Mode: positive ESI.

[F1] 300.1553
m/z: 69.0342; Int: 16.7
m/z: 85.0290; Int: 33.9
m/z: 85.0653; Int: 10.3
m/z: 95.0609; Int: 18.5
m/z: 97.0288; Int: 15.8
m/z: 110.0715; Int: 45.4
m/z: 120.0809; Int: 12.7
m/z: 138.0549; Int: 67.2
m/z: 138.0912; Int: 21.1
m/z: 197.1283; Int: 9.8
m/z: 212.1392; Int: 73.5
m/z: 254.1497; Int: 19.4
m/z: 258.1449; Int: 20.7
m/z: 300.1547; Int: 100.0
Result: Ion formula C13H22N3O5+; adduct and structure open. Class: Carboxylic acids and derivatives. Energy setting: 27.5.
Peak assignments: 300.1547 C13H22N3O5+ (precursor); 258.1449 C11H20N3O4+; 254.1497 C12H20N3O3+; 212.1392 C10H18N3O2+; 197.1283 C10H17N2O2+; 138.0912 C8H12NO+; 138.0549 C7H8NO2+; 120.0809 C8H10N+; 110.0715 C5H8N3+; 97.0288 C5H5O2+; 95.0609 C5H7N2+; 85.0653 C5H9O+; 85.0290 C4H5O2+; 69.0342 C4H5O+

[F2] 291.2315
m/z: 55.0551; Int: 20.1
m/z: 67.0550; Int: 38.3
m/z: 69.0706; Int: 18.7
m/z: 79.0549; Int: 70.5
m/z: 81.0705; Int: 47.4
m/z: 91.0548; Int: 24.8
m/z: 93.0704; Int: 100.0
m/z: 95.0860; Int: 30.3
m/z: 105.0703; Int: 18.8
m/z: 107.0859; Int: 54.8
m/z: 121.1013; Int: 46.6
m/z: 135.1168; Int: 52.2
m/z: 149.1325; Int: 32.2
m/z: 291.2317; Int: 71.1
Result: Ion formula C19H31O2+; adduct and structure open. Energy setting: 27.5.
Peak assignments: 291.2317 C19H31O2+ (precursor); 149.1325 C11H17+; 135.1168 C10H15+; 121.1013 C9H13+; 107.0859 C8H11+; 105.0703 C8H9+; 95.0860 C7H11+; 93.0704 C7H9+; 91.0548 C7H7+; 81.0705 C6H9+; 79.0549 C6H7+; 69.0706 C5H9+; 67.0550 C5H7+; 55.0551 C4H7+

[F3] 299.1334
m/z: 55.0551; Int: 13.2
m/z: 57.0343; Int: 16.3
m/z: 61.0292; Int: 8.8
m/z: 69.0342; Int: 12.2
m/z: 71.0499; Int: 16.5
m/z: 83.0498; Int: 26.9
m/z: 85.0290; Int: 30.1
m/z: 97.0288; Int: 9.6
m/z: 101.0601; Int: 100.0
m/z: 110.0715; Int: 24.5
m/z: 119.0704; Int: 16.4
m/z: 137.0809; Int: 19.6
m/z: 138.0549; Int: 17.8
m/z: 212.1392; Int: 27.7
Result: C11H23O9+; most likely C11H22O9 as [M+H]+. No structure assigned. Energy setting: 27.5.
Peak assignments: 137.0809 C5H13O4+; 119.0704 C5H11O3+; 101.0601 C5H9O2+; 97.0288 C5H5O2+; 85.0290 C4H5O2+; 83.0498 C5H7O+; 71.0499 C4H7O+; 69.0342 C4H5O+; 61.0292 C2H5O2+; 57.0343 C3H5O+; 55.0551 C4H7+

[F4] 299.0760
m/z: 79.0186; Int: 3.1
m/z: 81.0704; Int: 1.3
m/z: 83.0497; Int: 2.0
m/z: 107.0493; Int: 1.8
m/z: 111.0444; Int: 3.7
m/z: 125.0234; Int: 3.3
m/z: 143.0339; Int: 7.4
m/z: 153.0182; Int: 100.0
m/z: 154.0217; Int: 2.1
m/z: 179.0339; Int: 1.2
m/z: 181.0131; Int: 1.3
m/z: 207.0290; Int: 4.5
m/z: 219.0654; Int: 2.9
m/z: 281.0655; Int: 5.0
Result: Ion formula C13H15O8+; adduct and structure open. Class: Benzene and substituted derivatives. Energy setting: 27.5.
Peak assignments: 281.0655 C13H13O7+; 207.0290 C10H7O5+; 153.0182 C7H5O4+; 143.0339 C6H7O4+

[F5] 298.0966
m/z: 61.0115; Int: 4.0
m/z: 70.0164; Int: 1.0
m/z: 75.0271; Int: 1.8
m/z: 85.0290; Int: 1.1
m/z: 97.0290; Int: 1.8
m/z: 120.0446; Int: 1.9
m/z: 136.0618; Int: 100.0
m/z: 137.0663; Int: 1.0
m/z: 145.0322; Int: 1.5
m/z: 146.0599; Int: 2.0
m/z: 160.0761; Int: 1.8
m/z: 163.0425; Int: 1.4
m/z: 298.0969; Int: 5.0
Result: C11H15N5O3S, seen as [M+H]+. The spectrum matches 5'-methylthioadenosine, CSCC1OC(n2cnc3c(N)ncnc32)C(O)C1O (MSI level 2). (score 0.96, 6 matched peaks). Energy setting: 27.5.
Peak assignments: 298.0969 C11H16N5O3S+ (precursor); 163.0425 C6H11O3S+; 145.0322 C6H9O2S+; 136.0618 C5H6N5+ protonated adenine; 97.0290 C5H5O2+; 75.0271 C3H7S+; 61.0115 C2H5S+

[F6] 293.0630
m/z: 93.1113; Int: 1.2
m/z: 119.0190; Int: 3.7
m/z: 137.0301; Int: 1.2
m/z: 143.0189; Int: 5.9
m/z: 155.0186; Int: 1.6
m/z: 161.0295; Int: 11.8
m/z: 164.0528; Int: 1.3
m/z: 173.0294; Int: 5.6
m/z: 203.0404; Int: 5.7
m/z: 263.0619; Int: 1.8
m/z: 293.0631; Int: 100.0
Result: Unknown. Energy setting: 27.5.

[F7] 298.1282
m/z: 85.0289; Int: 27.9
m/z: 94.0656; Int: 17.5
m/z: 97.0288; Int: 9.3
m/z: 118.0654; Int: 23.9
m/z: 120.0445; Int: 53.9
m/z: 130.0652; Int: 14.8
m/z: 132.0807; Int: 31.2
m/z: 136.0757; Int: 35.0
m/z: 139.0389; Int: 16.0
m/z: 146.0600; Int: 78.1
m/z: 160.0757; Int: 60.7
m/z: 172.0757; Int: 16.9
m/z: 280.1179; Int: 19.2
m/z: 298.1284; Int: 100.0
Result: C14H20NO6+; most likely C14H19NO6 as [M+H]+. No structure assigned. Energy setting: 27.5.
Peak assignments: 298.1284 C14H20NO6+ (precursor); 280.1179 C14H18NO5+; 172.0757 C11H10NO+; 160.0757 C10H10NO+; 146.0600 C9H8NO+; 139.0389 C7H7O3+; 136.0757 C8H10NO+; 132.0807 C9H10N+; 130.0652 C9H8N+; 120.0445 C7H6NO+; 118.0654 C8H8N+; 97.0288 C5H5O2+; 94.0656 C6H8N+; 85.0289 C4H5O2+
Structure candidates for C14H19NO6 [M+H]+, most likely first: 0.13 Nc1ccccc1C(=O)CC1OC(CO)C(O)C(O)C1O (in silico); 0.04 N-(4-acetylphenyl)-beta-d-galactopyranosylamine, CC(=O)c1ccc(NC2OC(CO)C(O)C(O)C2O)cc1; 0.83 something else

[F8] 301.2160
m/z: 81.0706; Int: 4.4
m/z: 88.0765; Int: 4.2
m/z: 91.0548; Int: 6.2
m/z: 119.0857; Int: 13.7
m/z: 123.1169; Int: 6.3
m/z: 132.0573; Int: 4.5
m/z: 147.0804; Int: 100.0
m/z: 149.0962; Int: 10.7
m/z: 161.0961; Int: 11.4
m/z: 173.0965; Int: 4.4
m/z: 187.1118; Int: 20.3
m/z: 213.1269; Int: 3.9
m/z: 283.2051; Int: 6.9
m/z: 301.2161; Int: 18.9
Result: C20H29O2+; most likely C20H28O2 as [M+H]+. No structure assigned. Energy setting: 27.5.
Peak assignments: 301.2161 C20H29O2+ (precursor); 283.2051 C20H27O+; 187.1118 C13H15O+; 173.0965 C12H13O+; 161.0961 C11H13O+; 149.0962 C10H13O+; 147.0804 C10H11O+; 123.1169 C9H15+; 119.0857 C9H11+; 91.0548 C7H7+; 81.0706 C6H9+
Structure candidates for C20H28O2 [M+H]+, most likely first: 0.30 Spruceanol, C=Cc1c(C)c(O)cc2c1CCC1C2(C)CCC(O)C1(C)C; 0.11 C=CC12C=C(C)C(=O)C=C1C1(C)CCC(O)C(C)(C)C1CC2; 0.03 C=CC1(C)C=C2CCC3C(C)(CCC(O)C3(C)C)C2=CC1=O; 0.56 something else

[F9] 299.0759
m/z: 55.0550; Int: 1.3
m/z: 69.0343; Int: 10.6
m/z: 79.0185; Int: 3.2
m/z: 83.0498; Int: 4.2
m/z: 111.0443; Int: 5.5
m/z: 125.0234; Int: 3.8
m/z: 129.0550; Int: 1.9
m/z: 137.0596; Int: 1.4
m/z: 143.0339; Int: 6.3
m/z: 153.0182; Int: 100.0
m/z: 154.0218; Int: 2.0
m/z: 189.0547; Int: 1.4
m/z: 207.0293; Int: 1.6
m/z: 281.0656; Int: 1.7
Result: Ion formula C13H15O8+; adduct and structure open. Energy setting: 27.5.
Peak assignments: 153.0182 C7H5O4+; 143.0339 C6H7O4+; 111.0443 C6H7O2+; 83.0498 C5H7O+; 69.0343 C4H5O+

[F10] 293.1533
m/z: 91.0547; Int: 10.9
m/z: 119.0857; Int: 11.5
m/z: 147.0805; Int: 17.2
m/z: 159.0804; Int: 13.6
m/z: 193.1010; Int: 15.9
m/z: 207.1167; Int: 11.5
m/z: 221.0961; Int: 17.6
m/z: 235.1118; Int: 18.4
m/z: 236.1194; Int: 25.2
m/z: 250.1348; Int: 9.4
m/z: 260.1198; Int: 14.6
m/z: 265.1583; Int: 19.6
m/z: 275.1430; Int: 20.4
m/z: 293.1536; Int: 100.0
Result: Ion formula C20H21O2+; adduct and structure open. Energy setting: 27.5.
Peak assignments: 293.1536 C20H21O2+ (precursor); 275.1430 C20H19O+; 265.1583 C19H21O+; 260.1198 C19H16O+•; 250.1348 C18H18O+•; 236.1194 C17H16O+•; 235.1118 C17H15O+; 221.0961 C16H13O+; 207.1167 C16H15+; 193.1010 C15H13+; 159.0804 C11H11O+; 147.0805 C10H11O+; 119.0857 C9H11+; 91.0547 C7H7+

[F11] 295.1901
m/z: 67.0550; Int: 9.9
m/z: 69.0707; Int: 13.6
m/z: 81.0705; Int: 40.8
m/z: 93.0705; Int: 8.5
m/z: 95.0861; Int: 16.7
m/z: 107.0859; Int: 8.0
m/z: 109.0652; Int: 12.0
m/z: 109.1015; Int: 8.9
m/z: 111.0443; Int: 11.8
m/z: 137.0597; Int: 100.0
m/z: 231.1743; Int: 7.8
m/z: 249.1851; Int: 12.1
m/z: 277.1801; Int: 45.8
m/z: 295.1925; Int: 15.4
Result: Ion formula C17H27O4+; adduct and structure open. Energy setting: 27.5.
Peak assignments: 295.1925 C17H27O4+ (precursor); 277.1801 C17H25O3+; 249.1851 C16H25O2+; 231.1743 C16H23O+; 137.0597 C8H9O2+; 111.0443 C6H7O2+; 109.1015 C8H13+; 109.0652 C7H9O+; 107.0859 C8H11+; 95.0861 C7H11+; 93.0705 C7H9+; 81.0705 C6H9+; 69.0707 C5H9+; 67.0550 C5H7+

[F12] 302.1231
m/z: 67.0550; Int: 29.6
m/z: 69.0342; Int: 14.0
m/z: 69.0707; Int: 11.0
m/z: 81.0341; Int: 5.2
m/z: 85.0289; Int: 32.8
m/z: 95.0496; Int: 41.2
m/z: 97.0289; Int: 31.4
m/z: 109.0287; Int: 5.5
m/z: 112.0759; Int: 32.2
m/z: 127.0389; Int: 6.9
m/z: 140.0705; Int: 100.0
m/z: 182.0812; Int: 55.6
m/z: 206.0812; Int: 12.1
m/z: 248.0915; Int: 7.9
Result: Ion formula C13H20NO7+; adduct and structure open. Energy setting: 27.5.
Peak assignments: 248.0915 C13H14NO4+; 206.0812 C11H12NO3+; 182.0812 C9H12NO3+; 140.0705 C7H10NO2+; 127.0389 C6H7O3+; 112.0759 C6H10NO+; 109.0287 C6H5O2+; 97.0289 C5H5O2+; 95.0496 C6H7O+; 85.0289 C4H5O2+; 81.0341 C5H5O+; 69.0707 C5H9+; 69.0342 C4H5O+; 67.0550 C5H7+

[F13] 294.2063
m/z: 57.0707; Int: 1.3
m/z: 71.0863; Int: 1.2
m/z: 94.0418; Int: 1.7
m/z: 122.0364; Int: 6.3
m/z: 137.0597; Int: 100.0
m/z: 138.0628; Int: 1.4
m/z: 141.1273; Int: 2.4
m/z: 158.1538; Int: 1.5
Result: Ion formula C17H28NO3+; adduct and structure open. Class: Phenols. Energy setting: 27.5.
Peak assignments: 137.0597 C8H9O2+

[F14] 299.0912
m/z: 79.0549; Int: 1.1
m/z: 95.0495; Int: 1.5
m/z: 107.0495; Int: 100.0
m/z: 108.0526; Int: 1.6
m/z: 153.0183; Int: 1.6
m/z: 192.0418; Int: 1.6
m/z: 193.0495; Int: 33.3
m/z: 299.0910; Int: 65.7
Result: C17H15O5+; most likely C17H14O5 as [M+H]+. No structure assigned. Energy setting: 27.5.
Peak assignments: 299.0910 C17H15O5+ (precursor); 193.0495 C10H9O4+; 107.0495 C7H7O+

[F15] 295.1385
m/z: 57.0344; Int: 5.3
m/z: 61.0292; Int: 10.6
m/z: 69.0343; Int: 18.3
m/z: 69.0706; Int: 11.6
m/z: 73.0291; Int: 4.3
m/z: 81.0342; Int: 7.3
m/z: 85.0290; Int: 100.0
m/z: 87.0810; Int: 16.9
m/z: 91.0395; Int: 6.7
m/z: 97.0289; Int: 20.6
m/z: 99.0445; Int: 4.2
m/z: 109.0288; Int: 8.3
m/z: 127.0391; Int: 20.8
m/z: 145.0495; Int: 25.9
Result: C12H23O8+; most likely C12H22O8 as [M+H]+. No structure assigned. Energy setting: 27.5.
Peak assignments: 145.0495 C6H9O4+; 127.0391 C6H7O3+; 109.0288 C6H5O2+; 99.0445 C5H7O2+; 97.0289 C5H5O2+; 91.0395 C3H7O3+; 87.0810 C5H11O+; 85.0290 C4H5O2+; 81.0342 C5H5O+; 73.0291 C3H5O2+; 69.0706 C5H9+; 69.0343 C4H5O+; 61.0292 C2H5O2+; 57.0344 C3H5O+

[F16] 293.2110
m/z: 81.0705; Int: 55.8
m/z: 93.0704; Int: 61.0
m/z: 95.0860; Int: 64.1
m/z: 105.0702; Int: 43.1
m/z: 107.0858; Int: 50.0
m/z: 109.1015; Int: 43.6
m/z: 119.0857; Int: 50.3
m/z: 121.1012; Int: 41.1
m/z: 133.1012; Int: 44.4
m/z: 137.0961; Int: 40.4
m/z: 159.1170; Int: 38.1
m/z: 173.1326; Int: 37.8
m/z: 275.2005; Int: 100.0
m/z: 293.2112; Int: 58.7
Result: Ion formula C18H29O3+; adduct and structure open. Energy setting: 27.5.
Peak assignments: 293.2112 C18H29O3+ (precursor); 275.2005 C18H27O2+; 173.1326 C13H17+; 159.1170 C12H15+; 137.0961 C9H13O+; 133.1012 C10H13+; 121.1012 C9H13+; 119.0857 C9H11+; 109.1015 C8H13+; 107.0858 C8H11+; 105.0702 C8H9+; 95.0860 C7H11+; 93.0704 C7H9+; 81.0705 C6H9+

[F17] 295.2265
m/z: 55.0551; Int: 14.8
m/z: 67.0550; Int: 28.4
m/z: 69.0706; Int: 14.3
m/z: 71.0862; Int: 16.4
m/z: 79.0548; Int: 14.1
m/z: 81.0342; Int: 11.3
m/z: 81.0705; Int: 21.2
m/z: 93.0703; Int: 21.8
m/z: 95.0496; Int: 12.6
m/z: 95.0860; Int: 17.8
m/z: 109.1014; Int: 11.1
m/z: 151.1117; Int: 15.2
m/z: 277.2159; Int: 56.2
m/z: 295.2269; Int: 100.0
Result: Ion formula C18H31O3+; adduct and structure open. Energy setting: 27.5.
Peak assignments: 295.2269 C18H31O3+ (precursor); 277.2159 C18H29O2+; 151.1117 C10H15O+; 109.1014 C8H13+; 95.0860 C7H11+; 95.0496 C6H7O+; 93.0703 C7H9+; 81.0705 C6H9+; 81.0342 C5H5O+; 79.0548 C6H7+; 71.0862 C5H11+; 69.0706 C5H9+; 67.0550 C5H7+; 55.0551 C4H7+

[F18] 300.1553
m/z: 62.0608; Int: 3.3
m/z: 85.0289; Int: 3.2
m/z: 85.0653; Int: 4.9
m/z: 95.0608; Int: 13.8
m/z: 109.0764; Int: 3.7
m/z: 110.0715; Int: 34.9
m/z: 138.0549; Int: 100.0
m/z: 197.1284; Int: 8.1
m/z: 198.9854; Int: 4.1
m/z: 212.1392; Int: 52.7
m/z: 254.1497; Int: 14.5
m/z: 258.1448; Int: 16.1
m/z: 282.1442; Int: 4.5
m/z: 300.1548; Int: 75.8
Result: Ion formula C13H22N3O5+; adduct and structure open. Energy setting: 27.5.
Peak assignments: 300.1548 C13H22N3O5+ (precursor); 282.1442 C13H20N3O4+; 258.1448 C11H20N3O4+; 254.1497 C12H20N3O3+; 212.1392 C10H18N3O2+; 197.1284 C10H17N2O2+; 138.0549 C7H8NO2+; 110.0715 C5H8N3+; 95.0608 C5H7N2+; 85.0653 C5H9O+

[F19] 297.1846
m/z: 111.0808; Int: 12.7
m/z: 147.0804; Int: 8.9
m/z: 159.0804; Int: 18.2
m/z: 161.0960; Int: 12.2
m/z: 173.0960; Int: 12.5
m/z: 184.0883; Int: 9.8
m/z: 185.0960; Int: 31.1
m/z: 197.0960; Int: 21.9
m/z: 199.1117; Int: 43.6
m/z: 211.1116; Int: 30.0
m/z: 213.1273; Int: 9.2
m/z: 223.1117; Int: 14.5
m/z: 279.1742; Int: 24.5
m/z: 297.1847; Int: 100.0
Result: Ion formula C20H25O2+; adduct and structure open. Energy setting: 27.5.
Peak assignments: 297.1847 C20H25O2+ (precursor); 279.1742 C20H23O+; 223.1117 C16H15O+; 213.1273 C15H17O+; 211.1116 C15H15O+; 199.1117 C14H15O+; 197.0960 C14H13O+; 185.0960 C13H13O+; 184.0883 C13H12O+•; 173.0960 C12H13O+; 161.0960 C11H13O+; 159.0804 C11H11O+; 147.0804 C10H11O+; 111.0808 C7H11O+

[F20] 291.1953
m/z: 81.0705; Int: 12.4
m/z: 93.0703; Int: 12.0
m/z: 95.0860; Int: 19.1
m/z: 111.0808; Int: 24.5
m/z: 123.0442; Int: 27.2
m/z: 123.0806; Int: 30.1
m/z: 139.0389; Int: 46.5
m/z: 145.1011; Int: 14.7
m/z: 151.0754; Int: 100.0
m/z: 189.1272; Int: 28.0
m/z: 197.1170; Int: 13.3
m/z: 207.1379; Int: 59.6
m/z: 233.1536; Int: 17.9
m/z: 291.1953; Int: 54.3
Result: Ion formula C18H27O3+; adduct and structure open. Energy setting: 27.5.
Peak assignments: 291.1953 C18H27O3+ (precursor); 233.1536 C15H21O2+; 207.1379 C13H19O2+; 197.1170 C11H17O3+; 189.1272 C13H17O+; 151.0754 C9H11O2+; 145.1011 C11H13+; 139.0389 C7H7O3+; 123.0806 C8H11O+; 123.0442 C7H7O2+; 111.0808 C7H11O+; 95.0860 C7H11+; 93.0703 C7H9+; 81.0705 C6H9+

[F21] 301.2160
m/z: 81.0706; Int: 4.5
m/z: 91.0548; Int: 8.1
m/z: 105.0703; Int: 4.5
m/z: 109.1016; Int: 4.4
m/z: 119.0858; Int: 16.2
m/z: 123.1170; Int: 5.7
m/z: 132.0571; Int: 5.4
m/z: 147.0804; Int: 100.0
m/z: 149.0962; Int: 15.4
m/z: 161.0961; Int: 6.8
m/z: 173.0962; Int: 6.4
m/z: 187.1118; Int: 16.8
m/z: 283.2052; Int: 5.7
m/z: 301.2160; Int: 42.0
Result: C20H29O2+; most likely C20H28O2 as [M+H]+. No structure assigned. Energy setting: 27.5.
Peak assignments: 301.2160 C20H29O2+ (precursor); 283.2052 C20H27O+; 187.1118 C13H15O+; 173.0962 C12H13O+; 161.0961 C11H13O+; 149.0962 C10H13O+; 147.0804 C10H11O+; 123.1170 C9H15+; 119.0858 C9H11+; 109.1016 C8H13+; 105.0703 C8H9+; 91.0548 C7H7+; 81.0706 C6H9+
Structure candidates for C20H28O2 [M+H]+, most likely first: 0.30 Spruceanol, C=Cc1c(C)c(O)cc2c1CCC1C2(C)CCC(O)C1(C)C; 0.11 C=CC12C=C(C)C(=O)C=C1C1(C)CCC(O)C(C)(C)C1CC2; 0.03 C=CC1(C)C=C2CCC3C(C)(CCC(O)C3(C)C)C2=CC1=O; 0.56 something else

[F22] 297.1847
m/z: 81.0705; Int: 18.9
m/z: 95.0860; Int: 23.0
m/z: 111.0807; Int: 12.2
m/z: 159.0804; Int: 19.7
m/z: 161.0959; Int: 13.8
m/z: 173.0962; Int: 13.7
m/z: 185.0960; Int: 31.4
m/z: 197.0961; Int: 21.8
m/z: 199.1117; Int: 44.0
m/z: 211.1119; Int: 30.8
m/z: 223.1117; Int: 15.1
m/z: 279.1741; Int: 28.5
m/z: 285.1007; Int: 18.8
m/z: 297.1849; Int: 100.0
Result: Ion formula C20H25O2+; adduct and structure open. Energy setting: 27.5.
Peak assignments: 297.1849 C20H25O2+ (precursor); 279.1741 C20H23O+; 223.1117 C16H15O+; 211.1119 C15H15O+; 199.1117 C14H15O+; 197.0961 C14H13O+; 185.0960 C13H13O+; 173.0962 C12H13O+; 161.0959 C11H13O+; 159.0804 C11H11O+; 111.0807 C7H11O+; 95.0860 C7H11+; 81.0705 C6H9+

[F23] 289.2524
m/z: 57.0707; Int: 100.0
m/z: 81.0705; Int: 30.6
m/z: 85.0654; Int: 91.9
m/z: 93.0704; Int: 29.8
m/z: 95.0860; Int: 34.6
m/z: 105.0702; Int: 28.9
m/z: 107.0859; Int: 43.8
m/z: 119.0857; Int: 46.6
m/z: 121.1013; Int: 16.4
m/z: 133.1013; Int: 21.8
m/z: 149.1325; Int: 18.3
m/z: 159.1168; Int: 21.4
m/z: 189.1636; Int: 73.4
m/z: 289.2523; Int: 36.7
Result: Ion formula C20H33O+; adduct and structure open. Energy setting: 27.5.
Peak assignments: 289.2523 C20H33O+ (precursor); 189.1636 C14H21+; 159.1168 C12H15+; 149.1325 C11H17+; 133.1013 C10H13+; 121.1013 C9H13+; 119.0857 C9H11+; 107.0859 C8H11+; 105.0702 C8H9+; 95.0860 C7H11+; 93.0704 C7H9+; 85.0654 C5H9O+; 81.0705 C6H9+; 57.0707 C4H9+

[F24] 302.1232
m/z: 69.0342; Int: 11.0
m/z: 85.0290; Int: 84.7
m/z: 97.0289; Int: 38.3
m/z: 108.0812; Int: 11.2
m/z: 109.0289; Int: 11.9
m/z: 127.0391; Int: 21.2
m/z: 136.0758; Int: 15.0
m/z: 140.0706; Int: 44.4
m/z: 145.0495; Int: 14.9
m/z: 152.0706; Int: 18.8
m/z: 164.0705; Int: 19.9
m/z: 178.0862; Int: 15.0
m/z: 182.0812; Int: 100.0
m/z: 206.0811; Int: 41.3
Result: C13H20NO7+; most likely C13H19NO7 as [M+H]+. No structure assigned. Energy setting: 27.5.
Peak assignments: 206.0811 C11H12NO3+; 182.0812 C9H12NO3+; 178.0862 C10H12NO2+; 164.0705 C9H10NO2+; 152.0706 C8H10NO2+; 145.0495 C6H9O4+; 140.0706 C7H10NO2+; 136.0758 C8H10NO+; 127.0391 C6H7O3+; 109.0289 C6H5O2+; 108.0812 C7H10N+; 97.0289 C5H5O2+; 85.0290 C4H5O2+; 69.0342 C4H5O+
Structure candidates for C13H19NO7 [M+H]+, most likely first: 0.35 CCC1=C(C)C(=O)N(C2OC(CO)C(O)C(O)C2O)C1=O; 0.65 something else

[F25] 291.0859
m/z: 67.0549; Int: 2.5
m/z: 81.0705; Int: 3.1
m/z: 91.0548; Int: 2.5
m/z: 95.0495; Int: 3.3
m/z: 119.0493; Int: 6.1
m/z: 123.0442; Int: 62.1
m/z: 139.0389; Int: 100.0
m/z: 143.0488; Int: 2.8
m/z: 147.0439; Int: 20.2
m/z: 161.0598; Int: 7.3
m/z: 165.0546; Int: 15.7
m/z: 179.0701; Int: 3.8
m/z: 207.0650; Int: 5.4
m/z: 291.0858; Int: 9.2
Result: Putatively epicatechin (C15H14O6, [M+H]+): C1(O)Cc2c(O)cc(O)cc2OC1c1ccc(O)c(O)c1 The spectrum does not separate it from 3`,4,4`,5,7-Pentahydroxyflavan (Oc1cc(O)c2c(c1)OC(c1ccc(O)c(O)c1)CC2O). Energy setting: 27.5.
Peak assignments: 291.0858 C15H15O6+ (precursor); 207.0650 C11H11O4+; 179.0701 C10H11O3+; 165.0546 C9H9O3+; 161.0598 C10H9O2+; 147.0439 C9H7O2+; 143.0488 C10H7O+; 139.0389 C7H7O3+; 123.0442 C7H7O2+; 119.0493 C8H7O+; 95.0495 C6H7O+; 91.0548 C7H7+; 67.0549 C5H7+

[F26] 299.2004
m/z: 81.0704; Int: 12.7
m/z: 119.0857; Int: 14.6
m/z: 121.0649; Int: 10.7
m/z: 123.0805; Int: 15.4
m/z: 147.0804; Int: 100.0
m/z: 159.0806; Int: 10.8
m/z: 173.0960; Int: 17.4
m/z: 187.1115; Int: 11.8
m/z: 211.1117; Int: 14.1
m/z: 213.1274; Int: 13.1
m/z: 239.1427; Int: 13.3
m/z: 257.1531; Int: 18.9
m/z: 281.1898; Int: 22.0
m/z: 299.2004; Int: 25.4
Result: Ion formula C20H27O2+; adduct and structure open. Energy setting: 27.5.
Peak assignments: 299.2004 C20H27O2+ (precursor); 281.1898 C20H25O+; 257.1531 C17H21O2+; 239.1427 C17H19O+; 213.1274 C15H17O+; 211.1117 C15H15O+; 187.1115 C13H15O+; 173.0960 C12H13O+; 159.0806 C11H11O+; 147.0804 C10H11O+; 123.0805 C8H11O+; 121.0649 C8H9O+; 119.0857 C9H11+; 81.0704 C6H9+

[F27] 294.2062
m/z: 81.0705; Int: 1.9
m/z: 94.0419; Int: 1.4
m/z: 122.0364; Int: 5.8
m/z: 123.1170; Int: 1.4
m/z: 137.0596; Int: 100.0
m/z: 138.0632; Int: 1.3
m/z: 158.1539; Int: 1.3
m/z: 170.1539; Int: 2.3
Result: Ion formula C17H28NO3+; adduct and structure open. Energy setting: 27.5.
Peak assignments: 137.0596 C8H9O2+

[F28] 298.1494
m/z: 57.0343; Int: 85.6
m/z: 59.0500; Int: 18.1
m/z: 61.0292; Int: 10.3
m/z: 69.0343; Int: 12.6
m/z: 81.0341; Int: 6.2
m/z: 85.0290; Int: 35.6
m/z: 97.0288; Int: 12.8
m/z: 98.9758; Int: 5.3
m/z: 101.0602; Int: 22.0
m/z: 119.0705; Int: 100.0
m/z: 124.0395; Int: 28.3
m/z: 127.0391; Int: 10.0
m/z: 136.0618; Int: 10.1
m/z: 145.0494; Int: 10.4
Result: Ion formula C11H24NO8+; adduct and structure open. Energy setting: 27.5.
Peak assignments: 145.0494 C6H9O4+; 127.0391 C6H7O3+; 119.0705 C5H11O3+; 101.0602 C5H9O2+; 97.0288 C5H5O2+; 85.0290 C4H5O2+; 81.0341 C5H5O+; 69.0343 C4H5O+; 61.0292 C2H5O2+; 59.0500 C3H7O+; 57.0343 C3H5O+

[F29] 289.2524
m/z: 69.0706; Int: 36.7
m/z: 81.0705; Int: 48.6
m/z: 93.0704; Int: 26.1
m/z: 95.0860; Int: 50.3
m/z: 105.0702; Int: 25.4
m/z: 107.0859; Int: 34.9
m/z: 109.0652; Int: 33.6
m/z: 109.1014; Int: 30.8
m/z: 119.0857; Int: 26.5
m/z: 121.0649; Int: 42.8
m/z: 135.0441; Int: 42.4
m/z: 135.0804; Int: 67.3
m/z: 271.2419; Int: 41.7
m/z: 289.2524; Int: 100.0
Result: Ion formula C20H33O+; adduct and structure open. Energy setting: 27.5.
Peak assignments: 289.2524 C20H33O+ (precursor); 271.2419 C20H31+; 135.0804 C9H11O+; 121.0649 C8H9O+; 119.0857 C9H11+; 109.1014 C8H13+; 109.0652 C7H9O+; 107.0859 C8H11+; 105.0702 C8H9+; 95.0860 C7H11+; 93.0704 C7H9+; 81.0705 C6H9+; 69.0706 C5H9+

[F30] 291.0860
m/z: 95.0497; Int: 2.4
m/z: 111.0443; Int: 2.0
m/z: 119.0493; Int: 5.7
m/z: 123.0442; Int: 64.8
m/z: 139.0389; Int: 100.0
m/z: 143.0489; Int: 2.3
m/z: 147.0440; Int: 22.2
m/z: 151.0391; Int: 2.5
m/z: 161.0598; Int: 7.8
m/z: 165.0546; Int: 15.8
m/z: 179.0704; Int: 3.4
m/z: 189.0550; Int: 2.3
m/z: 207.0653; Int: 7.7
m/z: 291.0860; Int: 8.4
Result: [M+H]+, C15H14O6, Oc1cc(O)c2c(c1)OC(c1ccc(O)c(O)c1)C(O)C2, epicatechin [level 2] The isomer 3`,4,4`,5,7-Pentahydroxyflavan (Oc1cc(O)c2c(c1)OC(c1ccc(O)c(O)c1)CC2O) fits about as well. Energy setting: 27.5.
Peak assignments: 291.0860 C15H15O6+ (precursor); 207.0653 C11H11O4+; 189.0550 C11H9O3+; 179.0704 C10H11O3+; 165.0546 C9H9O3+; 161.0598 C10H9O2+; 151.0391 C8H7O3+; 147.0440 C9H7O2+; 143.0489 C10H7O+; 139.0389 C7H7O3+; 123.0442 C7H7O2+; 119.0493 C8H7O+; 111.0443 C6H7O2+; 95.0497 C6H7O+

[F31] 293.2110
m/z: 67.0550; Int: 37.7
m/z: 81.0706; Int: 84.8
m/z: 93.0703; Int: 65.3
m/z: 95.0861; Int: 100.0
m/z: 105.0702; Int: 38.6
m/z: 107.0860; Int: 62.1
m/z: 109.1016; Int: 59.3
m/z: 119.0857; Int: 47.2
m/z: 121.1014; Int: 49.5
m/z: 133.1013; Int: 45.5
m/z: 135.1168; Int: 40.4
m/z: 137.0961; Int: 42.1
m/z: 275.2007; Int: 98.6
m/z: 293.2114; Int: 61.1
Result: Ion formula C18H29O3+; adduct and structure open. Energy setting: 27.5.
Peak assignments: 293.2114 C18H29O3+ (precursor); 275.2007 C18H27O2+; 137.0961 C9H13O+; 135.1168 C10H15+; 133.1013 C10H13+; 121.1014 C9H13+; 119.0857 C9H11+; 109.1016 C8H13+; 107.0860 C8H11+; 105.0702 C8H9+; 95.0861 C7H11+; 93.0703 C7H9+; 81.0706 C6H9+; 67.0550 C5H7+

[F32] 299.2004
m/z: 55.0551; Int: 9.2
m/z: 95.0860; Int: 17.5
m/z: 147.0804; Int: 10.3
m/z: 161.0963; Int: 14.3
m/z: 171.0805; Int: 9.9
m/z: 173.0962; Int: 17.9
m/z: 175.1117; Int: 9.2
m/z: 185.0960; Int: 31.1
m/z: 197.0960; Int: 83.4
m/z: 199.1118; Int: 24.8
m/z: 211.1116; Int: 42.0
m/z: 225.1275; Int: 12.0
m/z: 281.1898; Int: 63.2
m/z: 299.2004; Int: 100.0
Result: Ion formula C20H27O2+; adduct and structure open. Energy setting: 27.5.
Peak assignments: 299.2004 C20H27O2+ (precursor); 281.1898 C20H25O+; 225.1275 C16H17O+; 211.1116 C15H15O+; 199.1118 C14H15O+; 197.0960 C14H13O+; 185.0960 C13H13O+; 175.1117 C12H15O+; 173.0962 C12H13O+; 171.0805 C12H11O+; 161.0963 C11H13O+; 147.0804 C10H11O+; 95.0860 C7H11+; 55.0551 C4H7+
Structure candidates, most likely first: 0.26 Sonderianol, C=Cc1c(C)c(O)cc2c1CCC1C(C)(C)C(=O)CCC21C as [M+H]+; 0.08 C=Cc1c(C)c(O)cc2c1CCC1C2(C)CC(O)C(O)C1(C)C as [M+H-H2O]+; 0.66 something else

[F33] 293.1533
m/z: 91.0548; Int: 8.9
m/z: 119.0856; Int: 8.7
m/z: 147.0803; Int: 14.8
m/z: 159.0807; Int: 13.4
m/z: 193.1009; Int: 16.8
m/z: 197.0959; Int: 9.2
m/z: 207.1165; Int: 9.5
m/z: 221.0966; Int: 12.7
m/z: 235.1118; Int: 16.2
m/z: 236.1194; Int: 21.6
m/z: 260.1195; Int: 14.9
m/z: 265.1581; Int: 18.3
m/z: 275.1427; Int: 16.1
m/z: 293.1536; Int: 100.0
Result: Ion formula C20H21O2+; adduct and structure open. Energy setting: 27.5.
Peak assignments: 293.1536 C20H21O2+ (precursor); 275.1427 C20H19O+; 265.1581 C19H21O+; 260.1195 C19H16O+•; 236.1194 C17H16O+•; 235.1118 C17H15O+; 221.0966 C16H13O+; 207.1165 C16H15+; 197.0959 C14H13O+; 193.1009 C15H13+; 159.0807 C11H11O+; 147.0803 C10H11O+; 119.0856 C9H11+; 91.0548 C7H7+

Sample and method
Organism listed for the study: Vernicia fordii
Instrument: Q Exactive
Title: Reference metabolome of Vernicia fordii, several tissues, redundant spectra removed
